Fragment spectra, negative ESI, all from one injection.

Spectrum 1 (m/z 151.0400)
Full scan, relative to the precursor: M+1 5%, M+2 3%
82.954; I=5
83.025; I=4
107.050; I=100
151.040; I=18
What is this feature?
Likely formula C8H8O3 ([M-H]-, ion C8H7O3-). Retention time: 10.5 min. Collision energy 40.
Annotated peaks: 107.050 = C7H7O- (CO2 lost) | 151.040 = C8H7O3- precursor
Possible structures for C8H8O3 [M-H]- (probability): 0.19 4-hydroxyphenylacetic acid, O=C(O)Cc1ccc(O)cc1 | 0.03 Mandelic acid, O=C(O)C(O)c1ccccc1 | 0.78 something else

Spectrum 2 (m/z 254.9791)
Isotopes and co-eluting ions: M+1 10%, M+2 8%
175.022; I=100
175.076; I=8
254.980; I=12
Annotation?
Likely formula C10H8O4S2 ([M-H]-, ion C10H7O4S2-). Likely class: Naphthalenes. Retention time: 10.5 min. Collision energy 40.
Annotated peaks: 175.022 = C10H7OS- (SO3 lost) | 254.980 = C10H7O4S2- precursor
Possible structures for C10H8O4S2 [M-H]- (probability): 0.07 2-hydroxy-8-sulfanylnaphthalene-1-sulfonic acid, O=S(=O)(O)c1c(O)ccc2cccc(S)c12 | 0.06 O=S(=O)(O)Oc1ccc2ccc(S)cc2c1 (in silico) | 0.04 naphthalen-1-ylsulfanyl hydrogen sulfate, O=S(=O)(O)OSc1cccc2ccccc12 | 0.83 something else

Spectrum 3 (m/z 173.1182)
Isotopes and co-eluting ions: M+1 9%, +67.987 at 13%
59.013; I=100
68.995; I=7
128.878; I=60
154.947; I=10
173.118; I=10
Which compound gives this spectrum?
Likely formula C9H18O3 ([M-H]-, ion C9H17O3-). Retention time: 10.6 min. Collision energy 40.
Annotated peaks: 59.013 = C2H3O2- (C7H14O lost) | 173.118 = C9H17O3- precursor

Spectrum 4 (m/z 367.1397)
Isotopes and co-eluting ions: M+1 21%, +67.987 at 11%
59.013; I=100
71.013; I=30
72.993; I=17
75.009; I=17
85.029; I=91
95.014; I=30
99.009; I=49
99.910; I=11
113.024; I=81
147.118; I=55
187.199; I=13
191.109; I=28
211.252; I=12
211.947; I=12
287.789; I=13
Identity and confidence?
Likely formula C18H24O8 ([M-H]-, ion C18H23O8-). Likely class: Organooxygen compounds. Retention time: 10.6 min. Collision energy 40.
Annotated peaks: 59.013 = C2H3O2- | 71.013 = C3H3O2- | 72.993 = C2HO3- | 75.009 = C2H3O3- | 85.029 = C4H5O2- | 95.014 = C5H3O2- | 99.009 = C4H3O3- | 113.024 = C5H5O3- | 147.118 = C11H15- | 191.109 = C12H15O2- (C6H8O6 lost)

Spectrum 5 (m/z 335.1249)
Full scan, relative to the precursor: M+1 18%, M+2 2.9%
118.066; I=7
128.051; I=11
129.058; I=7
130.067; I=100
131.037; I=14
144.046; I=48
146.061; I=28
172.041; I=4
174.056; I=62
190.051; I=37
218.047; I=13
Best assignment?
Likely formula C16H20N2O6 ([M-H]-, ion C16H19N2O6-). Retention time: 10.7 min. Collision energy 40.
Annotated peaks: 118.066 = C8H8N- | 128.051 = C9H6N- | 130.067 = C9H8N- | 131.037 = C8H5NO-• | 144.046 = C9H6NO- (C7H13NO5 lost) | 146.061 = C9H8NO- (C7H11NO5 lost) | 174.056 = C10H8NO2- (C6H11NO4 lost) | 190.051 = C10H8NO3- (C6H11NO3 lost) | 218.047 = C11H8NO4- (C5H11NO2 lost)
Possible structures for C16H20N2O6 [M-H]- (probability): 0.11 CC(C)(C)OC(=O)NC(CC(=O)c1ccccc1NC=O)C(=O)O | 0.89 something else

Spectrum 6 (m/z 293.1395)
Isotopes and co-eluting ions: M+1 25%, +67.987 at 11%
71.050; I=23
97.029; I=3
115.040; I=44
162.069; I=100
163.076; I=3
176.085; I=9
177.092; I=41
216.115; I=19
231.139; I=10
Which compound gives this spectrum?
The ion is C16H21O5-. Retention time: 10.7 min. Collision energy 40.
Annotated peaks: 71.050 = C4H7O- | 115.040 = C5H7O3- (C11H14O2 lost) | 162.069 = C10H10O2-• | 177.092 = C11H13O2- (C5H8O3 lost) | 216.115 = C14H16O2-• | 231.139 = C15H19O2- (CH2O3 lost)

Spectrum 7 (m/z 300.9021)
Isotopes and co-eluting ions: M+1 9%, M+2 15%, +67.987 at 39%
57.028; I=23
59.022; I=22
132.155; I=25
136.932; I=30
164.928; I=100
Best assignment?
Not annotated. Retention time: 10.8 min. Collision energy 40.

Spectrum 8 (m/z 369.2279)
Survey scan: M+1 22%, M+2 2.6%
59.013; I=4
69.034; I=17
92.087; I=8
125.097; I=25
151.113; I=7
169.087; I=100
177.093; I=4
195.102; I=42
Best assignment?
[M-H]-, C20H34O6, CCCCCC(O)C=CC1OC(O)CC(O)C1CC=CCCCC(=O)O, TXB2 [level 2]. Belongs to Lipids and lipid-like molecules / Fatty Acyls. Retention time: 10.8 min. Collision energy 40.
Annotated peaks: 59.013 = C2H3O2- acetate or sugar cross-ring ion | 69.034 = C4H5O- | 125.097 = C8H13O- | 151.113 = C10H15O- | 169.087 = C9H13O3- | 177.093 = C11H13O2- (C9H20O4 lost) | 195.102 = C11H15O3- (C9H18O3 lost)

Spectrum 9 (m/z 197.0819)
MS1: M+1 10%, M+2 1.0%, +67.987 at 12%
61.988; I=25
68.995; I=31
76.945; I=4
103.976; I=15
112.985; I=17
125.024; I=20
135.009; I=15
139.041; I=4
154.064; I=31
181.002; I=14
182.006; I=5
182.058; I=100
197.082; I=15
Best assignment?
The ion is C10H13O4-. Retention time: 10.8 min. Collision energy 40.
Annotated peaks: 125.024 = C6H5O3- (C4H8O lost) | 154.064 = C8H10O3-• | 182.058 = C9H10O4-• | 197.082 = C10H13O4- precursor

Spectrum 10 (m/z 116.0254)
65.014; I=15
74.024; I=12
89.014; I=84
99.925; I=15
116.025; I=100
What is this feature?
Likely formula C6H3N3 ([M-H]-, ion C6H2N3-). Retention time: 10.8 min. Collision energy 40.
Possible structures for C6H3N3 [M-H]- (probability): 0.11 prop-1-ene-1,1,3-tricarbonitrile, N#CCC=C(C#N)C#N | 0.04 1H-pyrrole-3,4-dicarbonitrile, N#Cc1c[nH]cc1C#N | 0.03 1H-pyrrole-2,3-dicarbonitrile, N#Cc1cc[nH]c1C#N | 0.82 something else

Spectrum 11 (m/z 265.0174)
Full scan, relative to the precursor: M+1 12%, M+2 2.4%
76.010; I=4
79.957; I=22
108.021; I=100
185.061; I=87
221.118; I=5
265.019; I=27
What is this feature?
Likely formula C12H10O5S ([M-H]-, ion C12H9O5S-). Retention time: 10.8 min. Collision energy 40.
Annotated peaks: 108.021 = C6H4O2-• | 185.061 = C12H9O2- (SO3 lost) | 265.019 = C12H9O5S- precursor

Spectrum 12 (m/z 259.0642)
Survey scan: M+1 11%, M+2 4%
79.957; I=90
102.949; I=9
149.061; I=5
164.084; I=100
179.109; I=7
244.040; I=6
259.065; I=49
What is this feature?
Likely formula C11H16O5S ([M-H]-, ion C11H15O5S-). Likely class: Organic sulfuric acids and derivatives. Retention time: 10.9 min. Collision energy 40.
Annotated peaks: 149.061 = C9H9O2- (C2H6O3S lost) | 164.084 = C10H12O2-• | 179.109 = C11H15O2- (SO3 lost) | 259.065 = C11H15O5S- precursor
Possible structures for C11H16O5S [M-H]- (probability): 0.06 (2-tert-butyl-4-methoxyphenyl) hydrogen sulfate, COc1ccc(OS(=O)(=O)O)c(C(C)(C)C)c1 | 0.04 COc1cc(C)c(OS(=O)(=O)O)cc1C(C)C (in silico) | 0.90 something else

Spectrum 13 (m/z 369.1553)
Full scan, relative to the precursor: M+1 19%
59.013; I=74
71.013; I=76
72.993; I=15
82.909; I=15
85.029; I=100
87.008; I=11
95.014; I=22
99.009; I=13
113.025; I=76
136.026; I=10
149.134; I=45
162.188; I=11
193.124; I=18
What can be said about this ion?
Likely formula C18H26O8 ([M-H]-, ion C18H25O8-). Retention time: 10.9 min. Collision energy 40.
Annotated peaks: 59.013 = C2H3O2- | 71.013 = C3H3O2- | 72.993 = C2HO3- | 85.029 = C4H5O2- | 87.008 = C3H3O3- | 95.014 = C5H3O2- | 99.009 = C4H3O3- | 113.025 = C5H5O3- | 149.134 = C11H17- | 193.124 = C12H17O2- (C6H8O6 lost)

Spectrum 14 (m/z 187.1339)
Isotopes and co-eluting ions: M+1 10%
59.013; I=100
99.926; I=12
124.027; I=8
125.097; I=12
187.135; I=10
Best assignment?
The ion is C10H19O3-. Retention time: 10.9 min. Collision energy 40.
Annotated peaks: 59.013 = C2H3O2- (C8H16O lost) | 125.097 = C8H13O- (C2H6O2 lost) | 187.135 = C10H19O3- precursor

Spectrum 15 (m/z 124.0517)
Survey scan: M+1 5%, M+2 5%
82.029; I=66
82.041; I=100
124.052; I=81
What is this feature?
Likely formula C5H7N3O ([M-H]-, ion C5H6N3O-). Retention time: 11.0 min. Collision energy 40.
Annotated peaks: 82.029 = C4H4NO- (CH2N2 lost) | 82.041 = C3H4N3- (C2H2O lost) | 124.052 = C5H6N3O- precursor

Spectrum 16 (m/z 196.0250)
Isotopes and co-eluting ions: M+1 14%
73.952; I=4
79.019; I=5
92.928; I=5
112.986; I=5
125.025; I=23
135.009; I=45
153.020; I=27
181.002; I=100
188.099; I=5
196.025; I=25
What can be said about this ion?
Likely formula C8H7NO5 ([M-H]-, ion C8H6NO5-). Retention time: 11.0 min. Collision energy 40.
Annotated peaks: 79.019 = C5H3O- (C3H3NO4 lost) | 125.025 = C6H5O3- (C2HNO2 lost) | 153.020 = C7H5O4- (HNCO lost) | 196.025 = C8H6NO5- precursor
Possible structures for C8H7NO5 [M-H]- (probability): 0.57 5-Nitrovanillin, COc1cc(C=O)cc([N+](=O)[O-])c1O | 0.43 something else

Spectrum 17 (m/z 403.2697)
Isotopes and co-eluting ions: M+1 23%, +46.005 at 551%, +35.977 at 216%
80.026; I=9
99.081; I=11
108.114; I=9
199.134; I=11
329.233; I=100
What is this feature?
The ion is C21H39O7-. Likely class: Fatty Acyls. Retention time: 11.1 min. Collision energy 40.
Annotated peaks: 99.081 = C6H11O- | 199.134 = C11H19O3- | 329.233 = C18H33O5- (C3H6O2 lost)

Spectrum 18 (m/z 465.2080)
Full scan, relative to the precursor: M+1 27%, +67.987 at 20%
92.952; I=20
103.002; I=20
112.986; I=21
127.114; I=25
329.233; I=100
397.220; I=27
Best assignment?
Not annotated. Retention time: 11.1 min. Collision energy 40.

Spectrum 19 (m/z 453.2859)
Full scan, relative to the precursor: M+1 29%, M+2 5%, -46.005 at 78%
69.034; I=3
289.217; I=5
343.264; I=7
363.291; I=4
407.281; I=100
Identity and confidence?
Putatively cholic acid (C24H40O5, [M+HCOO]-): CC(CCC(=O)O)C1CCC2C3C(O)CC4CC(O)CCC4(C)C3CC(O)C12C. Belongs to Lipids and lipid-like molecules / Steroids and steroid derivatives. Retention time: 11.2 min. Collision energy 40.
Annotated peaks: 69.034 = C4H5O- | 289.217 = C19H29O2- (C6H12O5 lost) | 343.264 = C23H35O2- (C2H6O5 lost) | 363.291 = C23H39O3- (C2H2O4 lost) | 407.281 = C24H39O5- (CH2O2 lost)

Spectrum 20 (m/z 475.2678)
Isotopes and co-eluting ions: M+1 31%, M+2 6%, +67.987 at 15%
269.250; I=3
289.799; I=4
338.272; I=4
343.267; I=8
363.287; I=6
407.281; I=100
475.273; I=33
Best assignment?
The ion is C25H40NaO7-. This ion alone may not settle the call. Retention time: 11.2 min. Collision energy 40.
Annotated peaks: 407.281 = C24H39O5- (CHNaO2 lost) | 475.273 = C25H40NaO7- precursor

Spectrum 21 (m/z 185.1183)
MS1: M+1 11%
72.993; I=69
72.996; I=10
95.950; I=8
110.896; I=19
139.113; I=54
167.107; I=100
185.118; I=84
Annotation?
The ion is C10H17O3-. Retention time: 11.2 min. Collision energy 40.
Annotated peaks: 72.993 = C2HO3- (C8H16 lost) | 139.113 = C9H15O- (CH2O2 lost) | 167.107 = C10H15O2- (H2O lost) | 185.118 = C10H17O3- precursor

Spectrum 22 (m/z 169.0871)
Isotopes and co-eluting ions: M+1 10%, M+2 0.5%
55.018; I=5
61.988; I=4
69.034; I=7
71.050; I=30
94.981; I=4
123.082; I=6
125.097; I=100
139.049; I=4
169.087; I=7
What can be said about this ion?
The ion is C9H13O3-. This ion alone may not settle the call. Retention time: 11.2 min. Collision energy 40.
Annotated peaks: 55.018 = C3H3O- (C6H10O2 lost) | 69.034 = C4H5O- (C5H8O2 lost) | 71.050 = C4H7O- (C5H6O2 lost) | 123.082 = C8H11O- (CH2O2 lost) | 125.097 = C8H13O- (CO2 lost) | 169.087 = C9H13O3- precursor

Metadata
Organism: Canis lupus familiaris
Acquired on: Thermo Q Exactive Orbitrap
Study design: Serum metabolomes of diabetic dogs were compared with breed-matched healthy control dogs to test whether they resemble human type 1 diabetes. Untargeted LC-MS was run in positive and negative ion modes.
Material: serum
Run details: chromatography: Reversed phase; ACE Excel 2 C18-PFP (100 x 2.1mm, 2um)
Data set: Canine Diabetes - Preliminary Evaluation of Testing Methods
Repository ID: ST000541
